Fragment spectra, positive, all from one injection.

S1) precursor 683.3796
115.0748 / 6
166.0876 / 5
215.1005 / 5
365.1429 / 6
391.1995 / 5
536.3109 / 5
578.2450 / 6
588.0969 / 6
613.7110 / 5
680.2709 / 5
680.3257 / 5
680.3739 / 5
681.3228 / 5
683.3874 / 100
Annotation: Unknown. Observed at 241 s.

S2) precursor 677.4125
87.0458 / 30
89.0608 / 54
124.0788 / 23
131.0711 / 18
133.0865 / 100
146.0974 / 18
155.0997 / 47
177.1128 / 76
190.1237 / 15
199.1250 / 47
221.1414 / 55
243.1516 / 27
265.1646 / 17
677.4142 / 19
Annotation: Unknown. Observed at 262 s.

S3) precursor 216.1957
87.0437 / 8 C4H7O2+
93.0698 / 8 C7H9+
96.0855 / 7
123.0770 / 9
137.9651 / 7
156.1521 / 7
156.1743 / 25 C10H22N+ loss of C2H4O2
174.1852 / 100 C10H24NO+ loss of C2H2O
182.9057 / 6
208.9626 / 5
214.1198 / 8
216.1944 / 97 C12H26NO2+ precursor
Annotation: C12H26NO2+; most likely C12H25NO2 as [M+H]+. No structure assigned. Estimated probability 0.93. Observed at 280 s.
Ranked candidates for C12H25NO2 [M+H]+: CC(=O)NCCCCCCCCCCO (in silico): 0.15; CCCCCCCCN(CCO)C(C)=O (in silico): 0.04; other: 0.81

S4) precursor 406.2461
79.0526 / 4
96.0905 / 5
107.0855 / 10 C8H11+
121.1012 / 7 C9H13+
134.1056 / 5
149.1324 / 100 C11H17+
150.1359 / 11
167.1406 / 5
180.1021 / 7 C10H14NO2+
209.1491 / 5
316.2051 / 4
327.2164 / 14 C18H31O5+ loss of CH5NO3
329.1965 / 27 C17H29O6+ loss of C2H7NO2
330.1942 / 7
Annotation: C19H36NO8+; most likely C19H32O8 as [M+NH4]+. No structure assigned. Estimated probability 0.94. Observed at 323 s.

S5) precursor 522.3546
89.0579 / 8
184.0734 / 100 C5H15NO4P+
185.0786 / 15
191.0458 / 4 C7H12O4P+
226.0823 / 4
263.2037 / 4
273.1723 / 4
275.0835 / 4
285.1702 / 4
325.1878 / 4
373.2219 / 4
430.1697 / 5
503.3061 / 4
522.3536 / 27 C26H53NO7P+ precursor
Annotation: The ion is C26H53NO7P+. Estimated probability 0.96. Observed at 325 s.

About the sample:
Source: Homo sapiens
Mass spectrometer: maXis impact HD
Material: stool (fecal swab)
Extract: 90% ethanol-water
Method: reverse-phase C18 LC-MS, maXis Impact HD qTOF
Project: American Gut Phase 1 - Metabolomics
